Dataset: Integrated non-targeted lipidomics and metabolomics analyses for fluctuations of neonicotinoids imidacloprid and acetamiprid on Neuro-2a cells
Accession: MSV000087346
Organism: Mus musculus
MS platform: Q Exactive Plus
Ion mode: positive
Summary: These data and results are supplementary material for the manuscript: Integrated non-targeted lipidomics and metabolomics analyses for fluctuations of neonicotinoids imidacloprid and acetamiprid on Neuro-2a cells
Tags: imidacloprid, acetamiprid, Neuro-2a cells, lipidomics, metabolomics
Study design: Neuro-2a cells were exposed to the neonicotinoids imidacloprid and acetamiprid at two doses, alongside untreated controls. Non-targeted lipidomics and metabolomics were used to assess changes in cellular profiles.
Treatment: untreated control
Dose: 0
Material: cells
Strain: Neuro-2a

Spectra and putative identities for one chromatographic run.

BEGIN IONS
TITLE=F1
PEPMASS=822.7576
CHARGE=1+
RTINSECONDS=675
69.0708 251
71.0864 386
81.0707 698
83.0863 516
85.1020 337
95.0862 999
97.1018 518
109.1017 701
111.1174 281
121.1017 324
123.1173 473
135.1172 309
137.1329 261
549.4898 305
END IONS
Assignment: Level 3: TG 48:1 | C51H96O6 | [M+NH4]+.
Peak formulas, by exact mass: 69.0708 = C5H9+; 71.0864 = C5H11+; 81.0707 = C6H9+; 83.0863 = C6H11+; 85.1020 = C6H13+; 95.0862 = C7H11+; 97.1018 = C7H13+; 109.1017 = C8H13+; 111.1174 = C8H15+; 121.1017 = C9H13+; 135.1172 = C10H15+; 137.1329 = C10H17+; 549.4898 = C35H65O4+

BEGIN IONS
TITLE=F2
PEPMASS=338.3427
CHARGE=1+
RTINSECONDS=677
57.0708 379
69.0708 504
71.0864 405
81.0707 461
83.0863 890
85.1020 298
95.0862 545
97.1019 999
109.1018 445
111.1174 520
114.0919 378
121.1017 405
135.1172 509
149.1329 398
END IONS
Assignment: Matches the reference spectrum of FA 22:1 amide: C22H43NO, ion [M+H]+.
Peak formulas, by exact mass: 57.0708 = C4H9+; 69.0708 = C5H9+; 71.0864 = C5H11+; 81.0707 = C6H9+; 83.0863 = C6H11+; 85.1020 = C6H13+; 95.0862 = C7H11+; 97.1019 = C7H13+; 109.1018 = C8H13+; 111.1174 = C8H15+; 114.0919 = C6H12NO+; 121.1017 = C9H13+; 135.1172 = C10H15+; 149.1329 = C11H17+ (C11H27NO lost)

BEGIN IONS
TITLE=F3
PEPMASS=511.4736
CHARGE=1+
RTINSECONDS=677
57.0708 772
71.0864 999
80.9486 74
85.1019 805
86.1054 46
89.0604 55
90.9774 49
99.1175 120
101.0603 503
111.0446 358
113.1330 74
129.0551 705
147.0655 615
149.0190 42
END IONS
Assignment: Ion formula C32H63O4+; adduct and structure open. Estimated probability 0.92.
Peak formulas, by exact mass: 57.0708 = C4H9+; 71.0864 = C5H11+; 85.1019 = C6H13+; 99.1175 = C7H15+; 101.0603 = C5H9O2+; 111.0446 = C6H7O2+; 113.1330 = C8H17+; 129.0551 = C6H9O3+; 147.0655 = C6H11O4+

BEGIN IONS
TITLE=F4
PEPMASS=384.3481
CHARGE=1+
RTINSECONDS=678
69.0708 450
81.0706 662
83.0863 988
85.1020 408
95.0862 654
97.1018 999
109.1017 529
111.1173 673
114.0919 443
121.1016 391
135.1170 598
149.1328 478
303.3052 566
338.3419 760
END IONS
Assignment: Likely formula C23H45NO3 ([M+H]+, ion C23H46NO3+). Estimated probability 0.92.
Peak formulas, by exact mass: 69.0708 = C5H9+; 81.0706 = C6H9+; 83.0863 = C6H11+; 85.1020 = C6H13+; 95.0862 = C7H11+; 97.1018 = C7H13+; 109.1017 = C8H13+; 111.1173 = C8H15+; 114.0919 = C6H12NO+; 121.1016 = C9H13+; 135.1170 = C10H15+; 149.1328 = C11H17+; 303.3052 = C22H39+ (CH7NO3 lost)
Possible structures for C23H45NO3 [M+H]+ (probability): 23-amino-23-oxotricosanoic acid, NC(=O)CCCCCCCCCCCCCCCCCCCCCC(=O)O, p=4%; 2-amino-8-oxotricosanoic acid, CCCCCCCCCCCCCCCC(=O)CCCCCC(N)C(=O)O, p=4%; not listed, p=92%

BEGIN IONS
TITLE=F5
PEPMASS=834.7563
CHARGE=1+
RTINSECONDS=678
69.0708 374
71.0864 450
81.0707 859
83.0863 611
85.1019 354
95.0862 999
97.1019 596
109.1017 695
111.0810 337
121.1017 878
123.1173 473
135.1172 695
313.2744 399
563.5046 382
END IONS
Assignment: [M+NH4]+ of TG 49:2, C52H96O6 (rule-based lipid annotation).
Peak formulas, by exact mass: 69.0708 = C5H9+; 71.0864 = C5H11+; 81.0707 = C6H9+; 83.0863 = C6H11+; 85.1019 = C6H13+; 95.0862 = C7H11+; 97.1019 = C7H13+; 109.1017 = C8H13+; 111.0810 = C7H11O+; 121.1017 = C9H13+; 135.1172 = C10H15+; 313.2744 = C19H37O3+; 563.5046 = C36H67O4+

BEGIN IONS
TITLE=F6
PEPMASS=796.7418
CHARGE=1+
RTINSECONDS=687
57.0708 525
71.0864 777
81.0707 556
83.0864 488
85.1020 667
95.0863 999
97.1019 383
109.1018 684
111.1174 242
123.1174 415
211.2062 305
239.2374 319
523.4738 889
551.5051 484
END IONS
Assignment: [M+NH4]+ of TG 46:0, C49H94O6 (rule-based lipid annotation).
Peak formulas, by exact mass: 57.0708 = C4H9+; 71.0864 = C5H11+; 81.0707 = C6H9+; 83.0864 = C6H11+; 85.1020 = C6H13+; 95.0863 = C7H11+; 97.1019 = C7H13+; 109.1018 = C8H13+; 111.1174 = C8H15+; 211.2062 = C14H27O+; 239.2374 = C16H31O+; 523.4738 = C33H63O4+; 551.5051 = C35H67O4+

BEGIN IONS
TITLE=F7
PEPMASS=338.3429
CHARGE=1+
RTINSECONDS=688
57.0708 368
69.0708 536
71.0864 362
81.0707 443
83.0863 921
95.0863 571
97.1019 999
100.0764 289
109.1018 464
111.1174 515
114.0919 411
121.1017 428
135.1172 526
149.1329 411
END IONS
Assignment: Ion formula C22H44NO+; adduct and structure open. Estimated probability 1.00.
Peak formulas, by exact mass: 57.0708 = C4H9+; 69.0708 = C5H9+; 71.0864 = C5H11+; 81.0707 = C6H9+; 83.0863 = C6H11+; 95.0863 = C7H11+; 97.1019 = C7H13+; 100.0764 = C5H10NO+; 109.1018 = C8H13+; 111.1174 = C8H15+; 114.0919 = C6H12NO+; 121.1017 = C9H13+; 135.1172 = C10H15+; 149.1329 = C11H17+ (C11H27NO lost)

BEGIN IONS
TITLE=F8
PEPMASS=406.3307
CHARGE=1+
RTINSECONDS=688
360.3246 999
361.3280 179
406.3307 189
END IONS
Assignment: Ion formula C23H45NNaO3+; adduct and structure open. Another ion of the same compound would help confirm this. Estimated probability 0.97.
Peak formulas, by exact mass: 360.3246 = C22H43NNaO+ (CH2O2 lost); 406.3307 = C23H45NNaO3+ (precursor)

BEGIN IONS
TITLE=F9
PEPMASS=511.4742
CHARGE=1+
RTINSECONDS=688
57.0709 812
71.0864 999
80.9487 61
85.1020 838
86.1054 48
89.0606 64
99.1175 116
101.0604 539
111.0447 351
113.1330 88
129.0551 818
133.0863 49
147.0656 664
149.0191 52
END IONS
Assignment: Ion formula C32H63O4+; adduct and structure open. Estimated probability 0.92.
Peak formulas, by exact mass: 57.0709 = C4H9+; 71.0864 = C5H11+; 85.1020 = C6H13+; 99.1175 = C7H15+; 101.0604 = C5H9O2+; 111.0447 = C6H7O2+; 113.1330 = C8H17+; 129.0551 = C6H9O3+; 147.0656 = C6H11O4+

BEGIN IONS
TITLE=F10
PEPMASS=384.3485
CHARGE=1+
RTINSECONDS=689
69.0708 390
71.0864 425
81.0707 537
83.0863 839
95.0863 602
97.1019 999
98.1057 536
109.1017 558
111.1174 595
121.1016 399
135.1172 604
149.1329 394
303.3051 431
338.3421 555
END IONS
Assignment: Ion formula C23H46NO3+; adduct and structure open. Estimated probability 0.99.
Peak formulas, by exact mass: 69.0708 = C5H9+; 71.0864 = C5H11+; 81.0707 = C6H9+; 83.0863 = C6H11+; 95.0863 = C7H11+; 97.1019 = C7H13+; 109.1017 = C8H13+; 111.1174 = C8H15+; 121.1016 = C9H13+; 135.1172 = C10H15+; 149.1329 = C11H17+; 303.3051 = C22H39+ (CH7NO3 lost); 338.3421 = C22H44NO+ (CH2O2 lost)

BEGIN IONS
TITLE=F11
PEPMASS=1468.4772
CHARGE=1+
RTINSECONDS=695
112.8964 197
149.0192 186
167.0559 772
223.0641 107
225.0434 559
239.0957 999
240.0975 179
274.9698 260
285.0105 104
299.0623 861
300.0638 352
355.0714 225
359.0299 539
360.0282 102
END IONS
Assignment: Unknown.

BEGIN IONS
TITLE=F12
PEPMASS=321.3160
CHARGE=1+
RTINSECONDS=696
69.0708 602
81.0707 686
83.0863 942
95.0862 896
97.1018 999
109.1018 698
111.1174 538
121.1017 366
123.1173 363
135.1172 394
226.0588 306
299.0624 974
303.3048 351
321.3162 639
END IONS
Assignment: Ion formula C22H41O+; adduct and structure open. Estimated probability 0.99.
Peak formulas, by exact mass: 69.0708 = C5H9+; 81.0707 = C6H9+; 83.0863 = C6H11+; 95.0862 = C7H11+; 97.1018 = C7H13+; 109.1018 = C8H13+; 111.1174 = C8H15+; 121.1017 = C9H13+; 135.1172 = C10H15+ (C12H26O lost); 303.3048 = C22H39+ (H2O lost); 321.3162 = C22H41O+ (precursor)

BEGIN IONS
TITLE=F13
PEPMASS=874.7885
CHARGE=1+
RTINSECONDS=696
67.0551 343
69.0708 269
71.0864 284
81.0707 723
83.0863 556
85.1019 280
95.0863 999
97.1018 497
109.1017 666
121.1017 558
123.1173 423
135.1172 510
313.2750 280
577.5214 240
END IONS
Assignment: [M+NH4]+ of TG 52:3, C55H100O6 (rule-based lipid annotation).
Peak formulas, by exact mass: 67.0551 = C5H7+; 69.0708 = C5H9+; 71.0864 = C5H11+; 81.0707 = C6H9+; 83.0863 = C6H11+; 85.1019 = C6H13+; 95.0863 = C7H11+; 97.1018 = C7H13+; 109.1017 = C8H13+; 121.1017 = C9H13+; 135.1172 = C10H15+; 313.2750 = C19H37O3+; 577.5214 = C37H69O4+

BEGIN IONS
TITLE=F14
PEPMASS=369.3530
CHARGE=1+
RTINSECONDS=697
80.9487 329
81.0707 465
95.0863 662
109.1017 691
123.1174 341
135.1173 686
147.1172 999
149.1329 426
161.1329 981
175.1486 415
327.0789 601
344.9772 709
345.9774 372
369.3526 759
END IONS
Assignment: Ion formula C27H45+; adduct and structure open. Likely class: Steroids and steroid derivatives. Estimated probability 1.00.
Peak formulas, by exact mass: 81.0707 = C6H9+; 95.0863 = C7H11+; 109.1017 = C8H13+; 135.1173 = C10H15+; 147.1172 = C11H15+; 149.1329 = C11H17+; 161.1329 = C12H17+; 175.1486 = C13H19+ (C14H26 lost); 369.3526 = C27H45+ (precursor)
Possible structures (probability): Cholesterol, CC(C)CCCC(C)C1CCC2C3CC=C4CC(O)CCC4(C)C3CCC12C as [M+H-H2O]+, p=42%; 5-beta-cholestan-3-beta,6-beta-diol, CC(C)CCCC(C)C1CCC2C3CC(O)C4CC(O)CCC4(C)C3CCC12C as [M+H-2H2O]+, p=7%; CC(C)CCCC(C)C1CCC2C3CCC4CC(O)CC(O)C4(C)C3CCC12C as [M+H-2H2O]+, p=7%; 5alpha-Hydroxycholesterol, CC(C)CCCC(C)C1CCC2C3CCC4(O)CC(O)CCC4(C)C3CCC12C as [M+H-2H2O]+, p=6%; CC(C)CCCC(C)C1CCC2C3CC(O)C45CC4CCC5(C)C3CCC12C as [M+H-H2O]+, p=3%; not listed, p=35%

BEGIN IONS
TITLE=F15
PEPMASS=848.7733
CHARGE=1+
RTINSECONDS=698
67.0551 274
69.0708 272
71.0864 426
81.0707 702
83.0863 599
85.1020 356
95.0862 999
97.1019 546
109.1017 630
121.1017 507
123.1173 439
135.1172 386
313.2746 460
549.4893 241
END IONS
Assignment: triacylglycerol; TG 50:2; C53H98O6; [M+NH4]+. Sum composition; the individual chains are not resolved.
Peak formulas, by exact mass: 67.0551 = C5H7+; 69.0708 = C5H9+; 71.0864 = C5H11+; 81.0707 = C6H9+; 83.0863 = C6H11+; 85.1020 = C6H13+; 95.0862 = C7H11+; 97.1019 = C7H13+; 109.1017 = C8H13+; 121.1017 = C9H13+; 135.1172 = C10H15+; 313.2746 = C19H37O3+; 549.4893 = C35H65O4+

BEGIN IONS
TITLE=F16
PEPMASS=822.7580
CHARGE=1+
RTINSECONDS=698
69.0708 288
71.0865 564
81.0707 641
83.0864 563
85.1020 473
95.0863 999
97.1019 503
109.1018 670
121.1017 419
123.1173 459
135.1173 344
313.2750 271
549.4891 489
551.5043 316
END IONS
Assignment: Level 3: TG 48:1 | C51H96O6 | [M+NH4]+.
Peak formulas, by exact mass: 69.0708 = C5H9+; 71.0865 = C5H11+; 81.0707 = C6H9+; 83.0864 = C6H11+; 85.1020 = C6H13+; 95.0863 = C7H11+; 97.1019 = C7H13+; 109.1018 = C8H13+; 121.1017 = C9H13+; 135.1173 = C10H15+; 313.2750 = C19H37O3+; 549.4891 = C35H65O4+; 551.5043 = C35H67O4+

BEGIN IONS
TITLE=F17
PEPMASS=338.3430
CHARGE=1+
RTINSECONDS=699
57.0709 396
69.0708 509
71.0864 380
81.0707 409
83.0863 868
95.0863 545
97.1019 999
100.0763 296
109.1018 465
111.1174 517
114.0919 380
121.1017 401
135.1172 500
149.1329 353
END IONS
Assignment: Ion formula C22H44NO+; adduct and structure open. Likely class: Fatty Acyls. Estimated probability 0.97.
Peak formulas, by exact mass: 57.0709 = C4H9+; 69.0708 = C5H9+; 71.0864 = C5H11+; 81.0707 = C6H9+; 83.0863 = C6H11+; 95.0863 = C7H11+; 97.1019 = C7H13+; 100.0763 = C5H10NO+; 109.1018 = C8H13+; 111.1174 = C8H15+; 114.0919 = C6H12NO+; 121.1017 = C9H13+; 135.1172 = C10H15+; 149.1329 = C11H17+ (C11H27NO lost)

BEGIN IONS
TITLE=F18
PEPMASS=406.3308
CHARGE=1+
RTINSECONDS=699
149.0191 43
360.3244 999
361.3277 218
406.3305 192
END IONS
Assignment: Ion formula C23H45NNaO3+; adduct and structure open. Another ion of the same compound would help confirm this. Estimated probability 0.97.
Peak formulas, by exact mass: 360.3244 = C22H43NNaO+ (CH2O2 lost); 406.3305 = C23H45NNaO3+ (precursor)

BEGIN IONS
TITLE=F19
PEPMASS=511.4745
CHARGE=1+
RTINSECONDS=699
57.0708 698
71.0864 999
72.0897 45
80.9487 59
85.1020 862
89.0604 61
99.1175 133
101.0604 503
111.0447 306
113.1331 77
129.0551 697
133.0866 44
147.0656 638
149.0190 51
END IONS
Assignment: Ion formula C32H63O4+; adduct and structure open. Likely class: Fatty Acyls. Estimated probability 0.98.
Peak formulas, by exact mass: 57.0708 = C4H9+; 71.0864 = C5H11+; 85.1020 = C6H13+; 99.1175 = C7H15+; 101.0604 = C5H9O2+; 111.0447 = C6H7O2+; 113.1331 = C8H17+; 129.0551 = C6H9O3+; 147.0656 = C6H11O4+

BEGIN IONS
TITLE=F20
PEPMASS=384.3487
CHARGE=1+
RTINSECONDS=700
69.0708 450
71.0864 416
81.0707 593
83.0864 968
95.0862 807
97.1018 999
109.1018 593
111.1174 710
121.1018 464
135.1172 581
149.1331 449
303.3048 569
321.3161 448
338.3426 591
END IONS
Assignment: Ion formula C23H46NO3+; adduct and structure open. Estimated probability 0.99.
Peak formulas, by exact mass: 69.0708 = C5H9+; 71.0864 = C5H11+; 81.0707 = C6H9+; 83.0864 = C6H11+; 95.0862 = C7H11+; 97.1018 = C7H13+; 109.1018 = C8H13+; 111.1174 = C8H15+; 121.1018 = C9H13+; 135.1172 = C10H15+; 149.1331 = C11H17+; 303.3048 = C22H39+ (CH7NO3 lost); 321.3161 = C22H41O+ (CH5NO2 lost); 338.3426 = C22H44NO+ (CH2O2 lost)
